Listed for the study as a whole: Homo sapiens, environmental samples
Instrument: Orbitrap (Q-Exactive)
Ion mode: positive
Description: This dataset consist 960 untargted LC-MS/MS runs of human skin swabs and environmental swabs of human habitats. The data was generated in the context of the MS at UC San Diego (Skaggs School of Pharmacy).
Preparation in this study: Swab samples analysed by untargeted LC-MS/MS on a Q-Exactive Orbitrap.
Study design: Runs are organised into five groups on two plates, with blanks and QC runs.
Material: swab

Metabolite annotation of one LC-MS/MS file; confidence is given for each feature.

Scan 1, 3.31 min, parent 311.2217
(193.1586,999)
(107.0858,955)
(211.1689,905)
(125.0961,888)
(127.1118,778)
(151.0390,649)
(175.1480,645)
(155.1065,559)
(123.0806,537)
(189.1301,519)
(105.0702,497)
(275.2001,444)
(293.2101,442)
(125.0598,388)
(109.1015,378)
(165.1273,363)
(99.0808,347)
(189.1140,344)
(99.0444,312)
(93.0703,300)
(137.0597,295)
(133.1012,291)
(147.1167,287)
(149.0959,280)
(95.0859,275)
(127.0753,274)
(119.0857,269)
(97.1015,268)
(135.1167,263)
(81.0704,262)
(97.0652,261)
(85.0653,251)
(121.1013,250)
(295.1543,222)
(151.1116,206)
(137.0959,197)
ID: Fragments: 211.1689 C13H23O2+, 193.1586 C13H21O+, 127.1118 C8H15O+, 107.0858 C8H11+. The ion is C18H31O4+. Confidence 1.00.

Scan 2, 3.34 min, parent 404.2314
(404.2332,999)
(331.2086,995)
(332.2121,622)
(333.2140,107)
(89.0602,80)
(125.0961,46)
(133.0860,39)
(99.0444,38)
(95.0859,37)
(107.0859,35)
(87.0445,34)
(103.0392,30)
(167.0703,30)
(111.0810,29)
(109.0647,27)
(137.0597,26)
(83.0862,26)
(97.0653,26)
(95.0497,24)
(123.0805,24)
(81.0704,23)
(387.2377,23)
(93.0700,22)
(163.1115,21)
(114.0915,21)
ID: No annotation.

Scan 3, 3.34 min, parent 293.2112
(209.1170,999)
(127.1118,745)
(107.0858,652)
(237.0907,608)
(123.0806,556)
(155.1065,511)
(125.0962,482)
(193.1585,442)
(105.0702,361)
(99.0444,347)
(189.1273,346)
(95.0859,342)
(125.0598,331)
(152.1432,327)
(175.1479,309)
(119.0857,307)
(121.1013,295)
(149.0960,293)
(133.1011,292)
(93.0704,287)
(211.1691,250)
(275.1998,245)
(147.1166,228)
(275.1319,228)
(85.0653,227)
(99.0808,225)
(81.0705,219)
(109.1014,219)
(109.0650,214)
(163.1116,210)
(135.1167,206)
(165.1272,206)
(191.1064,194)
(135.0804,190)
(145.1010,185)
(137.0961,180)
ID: Main product ions: 209.1170 C12H17O3+, 127.1118 C8H15O+, 123.0806 C8H11O+, 107.0858 C8H11+. The ion is C18H29O3+. Confidence 0.99.

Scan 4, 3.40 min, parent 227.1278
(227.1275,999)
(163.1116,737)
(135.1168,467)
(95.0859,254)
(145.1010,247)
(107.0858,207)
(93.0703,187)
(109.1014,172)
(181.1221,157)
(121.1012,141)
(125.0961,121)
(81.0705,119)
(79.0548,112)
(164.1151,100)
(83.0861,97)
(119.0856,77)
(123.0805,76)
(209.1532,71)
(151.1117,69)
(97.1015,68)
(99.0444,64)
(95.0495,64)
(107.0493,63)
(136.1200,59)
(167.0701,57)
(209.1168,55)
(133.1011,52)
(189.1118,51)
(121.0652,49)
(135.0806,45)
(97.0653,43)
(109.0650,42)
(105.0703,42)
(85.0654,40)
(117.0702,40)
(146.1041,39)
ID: Fragment formulas: 163.1116 C11H15O+, 135.1168 C10H15+. The ion is C12H19O4+. Confidence 1.00.

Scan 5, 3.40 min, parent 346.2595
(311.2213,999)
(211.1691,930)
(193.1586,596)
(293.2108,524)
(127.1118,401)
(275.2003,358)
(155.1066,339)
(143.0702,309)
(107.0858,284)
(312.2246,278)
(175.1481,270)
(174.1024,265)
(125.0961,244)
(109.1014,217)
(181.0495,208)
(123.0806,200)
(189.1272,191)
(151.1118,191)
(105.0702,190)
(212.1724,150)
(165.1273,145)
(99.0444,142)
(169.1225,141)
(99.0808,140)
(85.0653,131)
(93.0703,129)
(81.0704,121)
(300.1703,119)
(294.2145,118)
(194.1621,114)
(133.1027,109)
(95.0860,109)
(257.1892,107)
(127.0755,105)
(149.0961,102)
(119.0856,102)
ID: Fragments: 311.2213 C18H31O4+, 293.2108 C18H29O3+, 275.2003 C18H27O2+, 211.1691 C13H23O2+, 155.1066 C9H15O2+, 127.1118 C8H15O+. Likely formula C18H32O5 ([M+NH4]+, ion C18H36NO5+). Confidence 0.90.

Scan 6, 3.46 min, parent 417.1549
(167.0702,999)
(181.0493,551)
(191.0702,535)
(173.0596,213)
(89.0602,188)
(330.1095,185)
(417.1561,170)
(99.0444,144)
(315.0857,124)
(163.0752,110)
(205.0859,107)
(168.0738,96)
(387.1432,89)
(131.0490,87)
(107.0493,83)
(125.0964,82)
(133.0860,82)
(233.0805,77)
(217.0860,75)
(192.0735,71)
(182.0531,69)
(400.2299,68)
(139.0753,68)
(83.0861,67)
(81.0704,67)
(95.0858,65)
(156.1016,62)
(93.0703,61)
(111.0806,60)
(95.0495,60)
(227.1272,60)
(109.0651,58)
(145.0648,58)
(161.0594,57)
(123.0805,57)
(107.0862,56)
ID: Peaks explained: 191.0702 C11H11O3+, 181.0493 C9H9O4+, 167.0702 C9H11O3+. The ion is C22H25O8+. Confidence 0.96.

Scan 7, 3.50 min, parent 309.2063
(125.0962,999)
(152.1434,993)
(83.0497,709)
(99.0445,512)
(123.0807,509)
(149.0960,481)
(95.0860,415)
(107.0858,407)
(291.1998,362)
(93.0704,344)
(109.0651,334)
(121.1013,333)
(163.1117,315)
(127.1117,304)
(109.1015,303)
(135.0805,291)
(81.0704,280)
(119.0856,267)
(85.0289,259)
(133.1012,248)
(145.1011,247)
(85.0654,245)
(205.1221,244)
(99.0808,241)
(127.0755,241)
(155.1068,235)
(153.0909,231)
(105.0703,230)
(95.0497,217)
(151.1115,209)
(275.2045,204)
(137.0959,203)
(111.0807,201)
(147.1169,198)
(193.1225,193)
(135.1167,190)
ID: Fragments: 99.0445 C5H7O2+, 83.0497 C5H7O+. The ion is C18H29O4+. Confidence 1.00.

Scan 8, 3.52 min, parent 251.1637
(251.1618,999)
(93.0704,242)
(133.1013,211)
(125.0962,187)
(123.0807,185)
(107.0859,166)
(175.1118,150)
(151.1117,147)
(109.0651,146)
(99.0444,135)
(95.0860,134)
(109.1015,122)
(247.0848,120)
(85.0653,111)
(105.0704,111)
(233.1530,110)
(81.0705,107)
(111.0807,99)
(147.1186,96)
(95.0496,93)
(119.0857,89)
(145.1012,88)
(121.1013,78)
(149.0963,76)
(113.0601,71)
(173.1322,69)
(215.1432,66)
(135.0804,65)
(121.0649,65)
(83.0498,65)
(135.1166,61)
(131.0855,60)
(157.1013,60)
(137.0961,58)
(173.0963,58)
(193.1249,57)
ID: No annotation.

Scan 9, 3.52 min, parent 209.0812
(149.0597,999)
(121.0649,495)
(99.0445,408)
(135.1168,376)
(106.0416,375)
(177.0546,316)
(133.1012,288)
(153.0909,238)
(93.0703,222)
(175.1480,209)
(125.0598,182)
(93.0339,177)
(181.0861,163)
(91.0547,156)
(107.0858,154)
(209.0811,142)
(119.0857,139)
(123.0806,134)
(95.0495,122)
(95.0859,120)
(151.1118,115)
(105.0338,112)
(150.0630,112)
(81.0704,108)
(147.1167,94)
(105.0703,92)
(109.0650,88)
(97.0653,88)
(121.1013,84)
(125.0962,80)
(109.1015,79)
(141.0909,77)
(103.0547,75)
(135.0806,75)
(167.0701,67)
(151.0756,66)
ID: Main product ions: 177.0546 C10H9O3+, 153.0909 C9H13O2+, 149.0597 C9H9O2+, 121.0649 C8H9O+, 99.0445 C5H7O2+, 93.0703 C7H9+. The ion is C11H13O4+. Confidence 1.00.

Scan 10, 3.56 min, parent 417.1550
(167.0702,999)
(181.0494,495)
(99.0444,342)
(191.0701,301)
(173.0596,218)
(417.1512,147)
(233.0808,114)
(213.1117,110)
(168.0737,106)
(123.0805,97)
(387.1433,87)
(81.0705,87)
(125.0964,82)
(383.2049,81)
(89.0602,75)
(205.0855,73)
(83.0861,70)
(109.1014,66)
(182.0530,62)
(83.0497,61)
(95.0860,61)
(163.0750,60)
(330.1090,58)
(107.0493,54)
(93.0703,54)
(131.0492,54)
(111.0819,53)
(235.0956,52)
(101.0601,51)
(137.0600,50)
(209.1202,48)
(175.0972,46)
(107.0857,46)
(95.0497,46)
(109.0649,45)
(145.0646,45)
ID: Main product ions: 181.0494 C9H9O4+, 167.0702 C9H11O3+. The ion is C22H25O8+. Confidence 0.96.

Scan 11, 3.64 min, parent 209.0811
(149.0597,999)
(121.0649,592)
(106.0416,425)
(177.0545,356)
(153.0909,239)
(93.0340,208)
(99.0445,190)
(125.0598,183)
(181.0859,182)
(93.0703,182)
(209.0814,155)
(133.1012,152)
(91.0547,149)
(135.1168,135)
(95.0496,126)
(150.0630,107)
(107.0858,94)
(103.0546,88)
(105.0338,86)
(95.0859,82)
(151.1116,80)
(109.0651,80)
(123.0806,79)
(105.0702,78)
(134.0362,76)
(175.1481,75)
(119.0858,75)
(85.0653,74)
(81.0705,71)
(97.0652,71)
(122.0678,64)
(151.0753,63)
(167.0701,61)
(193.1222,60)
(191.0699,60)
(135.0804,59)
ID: Assigned ions: 149.0597 C9H9O2+, 121.0649 C8H9O+. The ion is C11H13O4+. Confidence 1.00.

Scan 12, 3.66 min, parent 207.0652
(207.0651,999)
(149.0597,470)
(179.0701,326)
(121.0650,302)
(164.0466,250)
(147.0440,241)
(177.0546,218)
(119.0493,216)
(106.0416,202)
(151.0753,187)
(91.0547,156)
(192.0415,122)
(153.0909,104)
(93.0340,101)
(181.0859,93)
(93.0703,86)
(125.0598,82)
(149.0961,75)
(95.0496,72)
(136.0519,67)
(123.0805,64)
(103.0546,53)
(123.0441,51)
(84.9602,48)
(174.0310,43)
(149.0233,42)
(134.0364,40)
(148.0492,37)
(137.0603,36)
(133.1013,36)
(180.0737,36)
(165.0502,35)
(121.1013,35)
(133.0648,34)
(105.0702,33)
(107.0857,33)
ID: Fragments: 179.0701 C10H11O3+, 177.0546 C10H9O3+, 149.0597 C9H9O2+, 147.0440 C9H7O2+, 121.0650 C8H9O+, 119.0493 C8H7O+. The ion is C11H11O4+. Confidence 1.00.

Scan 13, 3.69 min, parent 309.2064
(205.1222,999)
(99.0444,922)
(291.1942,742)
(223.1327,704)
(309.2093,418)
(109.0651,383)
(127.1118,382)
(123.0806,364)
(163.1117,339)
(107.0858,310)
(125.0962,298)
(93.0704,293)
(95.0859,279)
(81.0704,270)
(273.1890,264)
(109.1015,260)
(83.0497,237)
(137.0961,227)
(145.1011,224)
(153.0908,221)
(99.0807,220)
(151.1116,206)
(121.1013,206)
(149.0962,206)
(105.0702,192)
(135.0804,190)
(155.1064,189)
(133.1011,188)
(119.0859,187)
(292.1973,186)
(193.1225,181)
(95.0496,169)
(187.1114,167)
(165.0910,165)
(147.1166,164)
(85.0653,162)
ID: Fragment formulas: 223.1327 C13H19O3+, 205.1222 C13H17O2+, 127.1118 C8H15O+, 123.0806 C8H11O+, 109.0651 C7H9O+, 99.0444 C5H7O2+. The ion is C18H29O4+. Confidence 0.99.

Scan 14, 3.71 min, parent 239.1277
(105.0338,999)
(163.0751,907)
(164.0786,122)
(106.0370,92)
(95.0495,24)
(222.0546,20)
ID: Assigned ions: 163.0751 C10H11O2+, 105.0338 C7H5O+. Likely formula C13H18O4 ([M+H]+, ion C13H19O4+). Confidence 0.97.

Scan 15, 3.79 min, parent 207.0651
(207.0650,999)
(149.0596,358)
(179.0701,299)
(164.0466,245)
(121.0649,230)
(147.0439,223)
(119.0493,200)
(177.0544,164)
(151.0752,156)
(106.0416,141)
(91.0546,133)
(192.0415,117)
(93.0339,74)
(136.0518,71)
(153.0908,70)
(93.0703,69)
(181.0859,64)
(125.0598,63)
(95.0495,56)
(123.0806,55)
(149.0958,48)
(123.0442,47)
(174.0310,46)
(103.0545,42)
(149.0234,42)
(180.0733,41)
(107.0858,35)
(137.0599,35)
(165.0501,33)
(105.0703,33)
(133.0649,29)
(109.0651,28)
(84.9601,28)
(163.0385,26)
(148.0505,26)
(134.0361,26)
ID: Peaks explained: 179.0701 C10H11O3+, 149.0596 C9H9O2+, 121.0649 C8H9O+. The ion is C11H11O4+. Confidence 1.00.

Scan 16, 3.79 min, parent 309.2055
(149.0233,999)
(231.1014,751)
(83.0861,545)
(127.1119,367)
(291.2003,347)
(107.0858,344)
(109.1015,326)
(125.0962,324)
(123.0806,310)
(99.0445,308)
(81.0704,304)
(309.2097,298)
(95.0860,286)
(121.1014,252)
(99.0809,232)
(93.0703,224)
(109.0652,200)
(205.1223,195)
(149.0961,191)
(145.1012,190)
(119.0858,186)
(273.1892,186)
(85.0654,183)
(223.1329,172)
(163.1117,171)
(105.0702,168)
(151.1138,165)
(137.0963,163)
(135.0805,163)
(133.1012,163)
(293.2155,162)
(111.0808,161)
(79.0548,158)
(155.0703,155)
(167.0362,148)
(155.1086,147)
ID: Peaks explained: 149.0233 C8H5O3+, 127.1119 C8H15O+, 123.0806 C8H11O+, 109.1015 C8H13+, 107.0858 C8H11+, 83.0861 C6H11+. The ion is C18H29O4+. Confidence 0.99.

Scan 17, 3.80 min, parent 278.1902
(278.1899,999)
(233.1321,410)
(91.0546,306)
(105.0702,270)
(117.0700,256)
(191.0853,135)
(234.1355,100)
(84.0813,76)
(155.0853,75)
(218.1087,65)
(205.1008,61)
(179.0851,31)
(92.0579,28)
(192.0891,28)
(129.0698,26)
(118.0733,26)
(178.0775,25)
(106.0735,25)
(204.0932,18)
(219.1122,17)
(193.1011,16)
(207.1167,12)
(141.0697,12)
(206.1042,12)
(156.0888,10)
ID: [M+H]+, C20H23N, CN(C)CCC=C1c2ccccc2CCc2ccccc21, Amitriptyline [level 2]

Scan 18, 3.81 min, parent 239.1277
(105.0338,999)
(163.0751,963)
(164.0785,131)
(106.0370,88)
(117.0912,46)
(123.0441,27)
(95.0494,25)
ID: Main product ions: 163.0751 C10H11O2+, 105.0338 C7H5O+. Likely formula C13H18O4 ([M+H]+, ion C13H19O4+). Likely class: Benzene and substituted derivatives. Confidence 0.97.
